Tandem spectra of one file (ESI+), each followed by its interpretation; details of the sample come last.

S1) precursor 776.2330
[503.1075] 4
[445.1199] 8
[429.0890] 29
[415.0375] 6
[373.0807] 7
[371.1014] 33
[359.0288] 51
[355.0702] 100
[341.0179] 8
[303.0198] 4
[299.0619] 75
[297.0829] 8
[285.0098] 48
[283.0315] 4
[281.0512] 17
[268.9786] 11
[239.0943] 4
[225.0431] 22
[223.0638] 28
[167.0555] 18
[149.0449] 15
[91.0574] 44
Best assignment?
Unassigned. Retention time: 12.5 min.

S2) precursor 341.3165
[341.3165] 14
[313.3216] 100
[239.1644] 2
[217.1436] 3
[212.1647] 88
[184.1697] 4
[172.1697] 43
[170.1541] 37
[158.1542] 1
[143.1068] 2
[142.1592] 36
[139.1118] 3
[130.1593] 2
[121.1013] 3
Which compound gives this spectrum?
Likely formula C20H40N2O2 ([M+H]+, ion C20H41N2O2+). Retention time: 10.4 min.
Fragment ions: 341.3165: C20H41N2O2+ precursor; 313.3216: C19H41N2O+; 212.1647: C12H22NO2+; 184.1697: C11H22NO+; 172.1697: C10H22NO+; 170.1541: C10H20NO+; 142.1592: C9H20N+

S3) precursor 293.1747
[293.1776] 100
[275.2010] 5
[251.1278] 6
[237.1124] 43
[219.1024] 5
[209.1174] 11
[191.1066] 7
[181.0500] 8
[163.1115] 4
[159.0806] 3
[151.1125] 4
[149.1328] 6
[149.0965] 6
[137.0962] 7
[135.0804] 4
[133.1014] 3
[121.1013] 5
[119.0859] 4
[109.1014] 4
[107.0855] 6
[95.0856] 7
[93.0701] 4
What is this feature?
Unassigned. Retention time: 10.4 min.

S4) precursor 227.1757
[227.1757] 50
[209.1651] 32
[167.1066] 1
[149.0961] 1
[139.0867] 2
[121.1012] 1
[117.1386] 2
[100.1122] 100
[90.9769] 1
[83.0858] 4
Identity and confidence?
Composition C12H23N2O2+; not identified further. Retention time: 13.3 min.
Fragment ions: 227.1757: C12H23N2O2+ precursor; 209.1651: C12H21N2O+; 100.1122: C6H14N+

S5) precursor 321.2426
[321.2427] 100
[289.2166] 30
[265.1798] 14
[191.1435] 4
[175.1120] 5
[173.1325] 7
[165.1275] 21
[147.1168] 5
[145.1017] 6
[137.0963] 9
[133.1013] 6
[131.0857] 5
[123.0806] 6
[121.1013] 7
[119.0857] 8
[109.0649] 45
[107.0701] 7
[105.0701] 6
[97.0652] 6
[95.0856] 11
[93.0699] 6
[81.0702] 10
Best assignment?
Likely formula C20H32O3 ([M+H]+, ion C20H33O3+). Retention time: 11.1 min.
Fragment ions: 321.2427: C20H33O3+ precursor; 289.2166: C19H29O2+; 265.1798: C16H25O3+; 191.1435: C13H19O+; 175.1120: C12H15O+; 173.1325: C13H17+; 165.1275: C11H17O+; 147.1168: C11H15+; 145.1017: C11H13+; 137.0963: C9H13O+; 133.1013: C10H13+; 131.0857: C10H11+; 123.0806: C8H11O+; 121.1013: C9H13+; 119.0857: C9H11+; 109.0649: C7H9O+; 107.0701: C4H11O3+; 105.0701: C8H9+; 97.0652: C6H9O+; 95.0856: C7H11+; 93.0699: C7H9+; 81.0702: C6H9+

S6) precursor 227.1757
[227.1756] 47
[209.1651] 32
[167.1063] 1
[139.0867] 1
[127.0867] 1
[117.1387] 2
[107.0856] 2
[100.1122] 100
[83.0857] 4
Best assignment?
Composition C12H23N2O2+; not identified further. Retention time: 13.4 min.
Fragment ions: 227.1756: C12H23N2O2+ precursor; 209.1651: C12H21N2O+; 100.1122: C6H14N+; 83.0857: C6H11+

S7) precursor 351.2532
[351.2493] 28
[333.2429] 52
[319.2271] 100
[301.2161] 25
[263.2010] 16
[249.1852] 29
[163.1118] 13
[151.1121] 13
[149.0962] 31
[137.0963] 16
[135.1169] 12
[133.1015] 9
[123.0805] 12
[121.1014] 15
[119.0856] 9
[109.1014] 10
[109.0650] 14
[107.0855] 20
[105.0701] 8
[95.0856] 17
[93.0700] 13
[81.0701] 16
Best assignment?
Composition C21H35O4+; not identified further. Retention time: 10.5 min.
Fragment ions: 351.2493: C21H35O4+ precursor; 333.2429: C21H33O3+; 319.2271: C20H31O3+; 301.2161: C20H29O2+; 263.2010: C17H27O2+; 249.1852: C16H25O2+; 163.1118: C11H15O+; 151.1121: C10H15O+; 149.0962: C10H13O+; 137.0963: C9H13O+; 135.1169: C10H15+; 133.1015: C10H13+; 123.0805: C8H11O+; 121.1014: C9H13+; 119.0856: C9H11+; 109.1014: C8H13+; 109.0650: C7H9O+; 107.0855: C8H11+; 105.0701: C8H9+; 95.0856: C7H11+; 93.0700: C7H9+; 81.0701: C6H9+

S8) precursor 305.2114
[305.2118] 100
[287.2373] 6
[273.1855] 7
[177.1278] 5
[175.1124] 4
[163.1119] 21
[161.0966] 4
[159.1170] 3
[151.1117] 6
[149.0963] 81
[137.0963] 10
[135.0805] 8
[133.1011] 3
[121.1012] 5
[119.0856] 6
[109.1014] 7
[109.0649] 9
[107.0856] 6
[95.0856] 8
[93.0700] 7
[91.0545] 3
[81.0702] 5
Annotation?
Composition C19H29O3+; not identified further. Retention time: 10.7 min.
Fragment ions: 305.2118: C19H29O3+ precursor; 273.1855: C18H25O2+; 177.1278: C12H17O+; 175.1124: C12H15O+; 163.1119: C11H15O+; 161.0966: C11H13O+; 151.1117: C10H15O+; 149.0963: C10H13O+; 137.0963: C9H13O+; 135.0805: C9H11O+; 121.1012: C9H13+; 119.0856: C9H11+; 109.1014: C8H13+; 109.0649: C7H9O+; 107.0856: C8H11+; 95.0856: C7H11+; 93.0700: C7H9+; 81.0702: C6H9+

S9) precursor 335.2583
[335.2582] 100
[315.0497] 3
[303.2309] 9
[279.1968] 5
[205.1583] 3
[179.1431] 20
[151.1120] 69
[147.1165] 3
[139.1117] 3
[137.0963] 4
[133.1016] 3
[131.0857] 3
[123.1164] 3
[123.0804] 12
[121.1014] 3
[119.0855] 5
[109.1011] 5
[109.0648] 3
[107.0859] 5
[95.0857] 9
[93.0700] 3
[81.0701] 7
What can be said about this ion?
Likely formula C21H34O3 ([M+H]+, ion C21H35O3+). Retention time: 10.7 min.
Fragment ions: 335.2582: C21H35O3+ precursor; 205.1583: C14H21O+; 179.1431: C12H19O+; 151.1120: C10H15O+; 147.1165: C11H15+; 139.1117: C9H15O+; 137.0963: C9H13O+; 133.1016: C10H13+; 123.1164: C9H15+; 123.0804: C8H11O+; 121.1014: C9H13+; 119.0855: C9H11+; 109.1011: C8H13+; 107.0859: C8H11+; 95.0857: C7H11+; 93.0700: C7H9+; 81.0701: C6H9+
Possible structures for C21H34O3 [M+H]+ (probability): CCCc1oc(C=CCCCCCCCCC(=O)OC)c(C)c1C (in silico) (0.16); COC(=O)CC(C)CCC1(C)C2=C(CCC1C)C(C)(C)C(=O)CC2 (0.03); other (0.81)

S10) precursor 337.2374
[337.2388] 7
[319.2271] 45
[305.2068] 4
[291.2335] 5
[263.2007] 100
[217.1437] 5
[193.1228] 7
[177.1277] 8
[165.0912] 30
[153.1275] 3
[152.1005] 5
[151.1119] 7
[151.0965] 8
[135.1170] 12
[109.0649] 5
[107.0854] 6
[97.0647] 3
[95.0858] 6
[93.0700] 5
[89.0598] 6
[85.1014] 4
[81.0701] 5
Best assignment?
Composition C20H33O4+; not identified further. Retention time: 10.6 min.
Fragment ions: 337.2388: C20H33O4+ precursor; 319.2271: C20H31O3+; 263.2007: C17H27O2+; 217.1437: C11H21O4+; 193.1228: C12H17O2+; 177.1277: C12H17O+; 165.0912: C10H13O2+; 151.1119: C10H15O+; 151.0965: C6H15O4+; 135.1170: C10H15+; 109.0649: C7H9O+; 107.0854: C8H11+; 95.0858: C7H11+; 93.0700: C7H9+; 81.0701: C6H9+

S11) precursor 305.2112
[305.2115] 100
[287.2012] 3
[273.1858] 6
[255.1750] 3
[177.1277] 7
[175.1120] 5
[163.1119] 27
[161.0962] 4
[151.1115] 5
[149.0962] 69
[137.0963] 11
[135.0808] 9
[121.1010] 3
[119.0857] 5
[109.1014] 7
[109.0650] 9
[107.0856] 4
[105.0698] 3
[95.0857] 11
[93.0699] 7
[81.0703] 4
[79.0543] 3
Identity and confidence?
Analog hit: FA 18:3;O | [M+H-H2O]+ | delta +27.9949 | +CO. That gives C19H29O3+. The link is tentative. Retention time: 10.8 min.
Fragment ions: 305.2115: C19H29O3+ precursor; 287.2012: C19H27O2+; 177.1277: C12H17O+; 175.1120: C12H15O+; 163.1119: C11H15O+; 161.0962: C11H13O+; 151.1115: C10H15O+; 149.0962: C10H13O+; 137.0963: C9H13O+; 135.0808: C9H11O+; 121.1010: C9H13+; 119.0857: C9H11+; 109.1014: C8H13+; 109.0650: C7H9O+; 107.0856: C8H11+; 105.0698: C8H9+; 95.0857: C7H11+; 93.0699: C7H9+; 81.0703: C6H9+; 79.0543: C6H7+

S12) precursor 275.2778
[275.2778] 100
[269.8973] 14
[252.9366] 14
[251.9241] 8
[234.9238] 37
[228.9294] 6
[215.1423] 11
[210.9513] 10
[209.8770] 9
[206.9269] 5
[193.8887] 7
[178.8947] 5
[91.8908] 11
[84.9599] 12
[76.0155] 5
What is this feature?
No annotation. Retention time: 13.0 min.

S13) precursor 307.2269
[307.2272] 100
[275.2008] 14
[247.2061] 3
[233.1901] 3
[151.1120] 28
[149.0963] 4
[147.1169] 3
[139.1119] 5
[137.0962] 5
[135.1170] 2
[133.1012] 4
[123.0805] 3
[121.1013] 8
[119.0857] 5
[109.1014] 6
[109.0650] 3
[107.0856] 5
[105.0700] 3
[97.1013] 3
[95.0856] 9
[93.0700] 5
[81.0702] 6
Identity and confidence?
Composition C19H31O3+; not identified further. Retention time: 10.5 min.
Fragment ions: 307.2272: C19H31O3+ precursor; 275.2008: C18H27O2+; 247.2061: C17H27O+; 233.1901: C16H25O+; 151.1120: C10H15O+; 149.0963: C10H13O+; 147.1169: C11H15+; 139.1119: C9H15O+; 137.0962: C9H13O+; 135.1170: C10H15+; 133.1012: C10H13+; 123.0805: C8H11O+; 121.1013: C9H13+; 119.0857: C9H11+; 109.1014: C8H13+; 109.0650: C7H9O+; 107.0856: C8H11+; 105.0700: C8H9+; 97.1013: C7H13+; 95.0856: C7H11+; 93.0700: C7H9+; 81.0702: C6H9+

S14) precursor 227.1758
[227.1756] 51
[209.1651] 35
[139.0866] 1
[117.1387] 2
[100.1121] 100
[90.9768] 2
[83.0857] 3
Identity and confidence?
Composition C12H23N2O2+; not identified further. Retention time: 13.2 min.
Fragment ions: 227.1756: C12H23N2O2+ precursor; 209.1651: C12H21N2O+; 100.1121: C6H14N+

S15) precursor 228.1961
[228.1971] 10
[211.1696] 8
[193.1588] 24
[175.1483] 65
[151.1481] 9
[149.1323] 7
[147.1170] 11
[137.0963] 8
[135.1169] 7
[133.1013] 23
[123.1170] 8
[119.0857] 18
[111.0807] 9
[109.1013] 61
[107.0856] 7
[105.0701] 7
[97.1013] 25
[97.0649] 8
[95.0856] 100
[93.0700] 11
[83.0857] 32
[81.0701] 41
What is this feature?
Composition C13H26NO2+; not identified further. Class: Fatty Acyls. Retention time: 11.2 min.
Fragment ions: 228.1971: C13H26NO2+ precursor; 211.1696: C13H23O2+; 193.1588: C13H21O+; 175.1483: C13H19+; 151.1481: C11H19+; 149.1323: C11H17+; 147.1170: C11H15+; 135.1169: C10H15+; 133.1013: C10H13+; 123.1170: C9H15+; 119.0857: C9H11+; 111.0807: C7H11O+; 109.1013: C8H13+; 107.0856: C8H11+; 105.0701: C8H9+; 97.1013: C7H13+; 97.0649: C6H9O+; 95.0856: C7H11+; 93.0700: C7H9+; 83.0857: C6H11+; 81.0701: C6H9+

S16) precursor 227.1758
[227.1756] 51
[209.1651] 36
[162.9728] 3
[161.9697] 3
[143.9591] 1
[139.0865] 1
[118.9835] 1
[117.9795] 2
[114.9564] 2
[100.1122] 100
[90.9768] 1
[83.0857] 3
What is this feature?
Composition C12H23N2O2+; not identified further. Retention time: 13.0 min.
Fragment ions: 227.1756: C12H23N2O2+ precursor; 209.1651: C12H21N2O+; 100.1122: C6H14N+

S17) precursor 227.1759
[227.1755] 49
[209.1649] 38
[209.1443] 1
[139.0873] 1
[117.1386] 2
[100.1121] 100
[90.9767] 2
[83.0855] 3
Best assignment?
Composition C12H23N2O2+; not identified further. Retention time: 13.1 min.
Fragment ions: 227.1755: C12H23N2O2+ precursor; 209.1649: C12H21N2O+; 100.1121: C6H14N+

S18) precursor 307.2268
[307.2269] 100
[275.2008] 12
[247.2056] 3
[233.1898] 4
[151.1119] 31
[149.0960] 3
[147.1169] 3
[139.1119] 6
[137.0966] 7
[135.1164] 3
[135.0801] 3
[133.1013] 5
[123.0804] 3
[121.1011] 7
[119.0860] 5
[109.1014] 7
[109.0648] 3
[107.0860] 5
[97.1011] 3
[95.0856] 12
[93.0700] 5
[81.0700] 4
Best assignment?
Composition C19H31O3+; not identified further. Retention time: 10.9 min.
Fragment ions: 307.2269: C19H31O3+ precursor; 275.2008: C18H27O2+; 247.2056: C17H27O+; 233.1898: C16H25O+; 151.1119: C10H15O+; 149.0960: C10H13O+; 147.1169: C11H15+; 139.1119: C9H15O+; 137.0966: C9H13O+; 135.1164: C10H15+; 135.0801: C9H11O+; 133.1013: C10H13+; 123.0804: C8H11O+; 121.1011: C9H13+; 119.0860: C9H11+; 109.1014: C8H13+; 109.0648: C7H9O+; 107.0860: C8H11+; 97.1011: C7H13+; 95.0856: C7H11+; 93.0700: C7H9+; 81.0700: C6H9+

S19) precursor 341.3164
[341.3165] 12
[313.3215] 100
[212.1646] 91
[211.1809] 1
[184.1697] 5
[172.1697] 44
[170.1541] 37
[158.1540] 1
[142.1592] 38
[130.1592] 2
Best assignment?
Composition C20H41N2O2+; not identified further. Retention time: 10.4 min.
Fragment ions: 341.3165: C20H41N2O2+ precursor; 313.3215: C19H41N2O+; 212.1646: C12H22NO2+; 184.1697: C11H22NO+; 172.1697: C10H22NO+; 170.1541: C10H20NO+; 142.1592: C9H20N+

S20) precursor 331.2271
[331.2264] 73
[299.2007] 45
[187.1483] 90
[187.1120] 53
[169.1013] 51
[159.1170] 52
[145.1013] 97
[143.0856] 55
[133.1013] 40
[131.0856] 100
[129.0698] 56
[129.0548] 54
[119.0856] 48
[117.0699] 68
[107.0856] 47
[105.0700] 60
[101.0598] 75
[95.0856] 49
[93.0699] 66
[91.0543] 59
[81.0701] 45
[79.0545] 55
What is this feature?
Composition C21H31O3+; not identified further. Retention time: 10.3 min.
Fragment ions: 331.2264: C21H31O3+ precursor; 299.2007: C20H27O2+; 187.1483: C14H19+; 187.1120: C13H15O+; 169.1013: C13H13+; 159.1170: C12H15+; 145.1013: C11H13+; 143.0856: C11H11+; 133.1013: C10H13+; 131.0856: C10H11+; 129.0698: C10H9+; 129.0548: C6H9O3+; 119.0856: C9H11+; 117.0699: C9H9+; 107.0856: C8H11+; 105.0700: C8H9+; 101.0598: C5H9O2+; 95.0856: C7H11+; 93.0699: C7H9+; 91.0543: C7H7+; 81.0701: C6H9+; 79.0545: C6H7+

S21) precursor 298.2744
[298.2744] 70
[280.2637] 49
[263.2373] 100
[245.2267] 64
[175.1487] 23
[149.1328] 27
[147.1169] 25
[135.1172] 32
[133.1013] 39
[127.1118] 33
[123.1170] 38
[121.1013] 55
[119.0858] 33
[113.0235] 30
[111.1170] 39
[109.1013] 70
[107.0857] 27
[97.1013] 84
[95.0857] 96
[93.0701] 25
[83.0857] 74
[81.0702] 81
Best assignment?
Composition C18H36NO2+; not identified further. Retention time: 10.3 min.
Fragment ions: 298.2744: C18H36NO2+ precursor; 280.2637: C18H34NO+; 263.2373: C18H31O+; 245.2267: C18H29+; 149.1328: C11H17+; 147.1169: C11H15+; 135.1172: C10H15+; 133.1013: C10H13+; 127.1118: C8H15O+; 123.1170: C9H15+; 121.1013: C9H13+; 119.0858: C9H11+; 111.1170: C8H15+; 109.1013: C8H13+; 107.0857: C8H11+; 97.1013: C7H13+; 95.0857: C7H11+; 93.0701: C7H9+; 83.0857: C6H11+; 81.0702: C6H9+

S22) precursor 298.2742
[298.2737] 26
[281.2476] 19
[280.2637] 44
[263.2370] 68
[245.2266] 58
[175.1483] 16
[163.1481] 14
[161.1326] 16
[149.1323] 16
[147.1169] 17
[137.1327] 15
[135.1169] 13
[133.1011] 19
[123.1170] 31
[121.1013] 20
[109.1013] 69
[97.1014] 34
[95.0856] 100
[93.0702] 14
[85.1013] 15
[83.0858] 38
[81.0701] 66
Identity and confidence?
Composition C18H36NO2+; not identified further. Class: Fatty Acyls. Retention time: 10.4 min.
Fragment ions: 298.2737: C18H36NO2+ precursor; 281.2476: C18H33O2+; 280.2637: C18H34NO+; 263.2370: C18H31O+; 245.2266: C18H29+; 163.1481: C12H19+; 161.1326: C12H17+; 149.1323: C11H17+; 147.1169: C11H15+; 137.1327: C10H17+; 135.1169: C10H15+; 133.1011: C10H13+; 123.1170: C9H15+; 121.1013: C9H13+; 109.1013: C8H13+; 97.1014: C7H13+; 95.0856: C7H11+; 93.0702: C7H9+; 85.1013: C6H13+; 83.0858: C6H11+; 81.0701: C6H9+

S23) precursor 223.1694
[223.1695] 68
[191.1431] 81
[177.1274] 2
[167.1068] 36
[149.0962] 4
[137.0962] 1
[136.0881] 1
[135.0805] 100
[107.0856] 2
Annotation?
Composition C14H23O2+; not identified further. Retention time: 10.4 min.
Fragment ions: 223.1695: C14H23O2+ precursor; 191.1431: C13H19O+; 167.1068: C10H15O2+; 149.0962: C10H13O+; 135.0805: C9H11O+

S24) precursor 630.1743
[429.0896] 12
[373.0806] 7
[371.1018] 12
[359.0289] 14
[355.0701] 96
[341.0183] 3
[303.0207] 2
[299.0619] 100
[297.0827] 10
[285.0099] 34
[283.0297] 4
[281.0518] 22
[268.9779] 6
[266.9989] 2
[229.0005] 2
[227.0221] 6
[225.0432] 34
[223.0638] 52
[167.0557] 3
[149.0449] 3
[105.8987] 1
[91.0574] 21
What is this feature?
Unknown. Retention time: 10.8 min.

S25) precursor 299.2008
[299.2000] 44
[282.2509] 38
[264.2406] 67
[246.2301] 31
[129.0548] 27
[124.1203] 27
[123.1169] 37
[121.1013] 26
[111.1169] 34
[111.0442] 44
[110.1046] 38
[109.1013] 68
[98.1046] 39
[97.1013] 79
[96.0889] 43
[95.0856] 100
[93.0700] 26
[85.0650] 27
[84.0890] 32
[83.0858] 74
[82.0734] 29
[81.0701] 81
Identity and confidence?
Composition C20H27O2+; not identified further. Retention time: 10.2 min.
Fragment ions: 299.2000: C20H27O2+ precursor; 123.1169: C9H15+; 121.1013: C9H13+; 111.1169: C8H15+; 111.0442: C6H7O2+; 109.1013: C8H13+; 97.1013: C7H13+; 95.0856: C7H11+; 93.0700: C7H9+; 85.0650: C5H9O+; 83.0858: C6H11+; 81.0701: C6H9+
Possible structures for C20H28O3 [M+H-H2O]+ (probability): hydroxyretinoate, CC(C=CC1=C(C)C(O)CCC1(C)C)=CC=CC(C)=CC(=O)O (0.06); 5,6-epoxyretinoate, CC(C=CC12OC1(C)CCCC2(C)C)=CC=CC(C)=CC(=O)O (0.05); other (0.89)

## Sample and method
Source given for the study: Ocean Environmental Samples
MS platform: Q Exactive
Method: Q Exactive
Study: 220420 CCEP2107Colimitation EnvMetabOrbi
Tags: Ocean
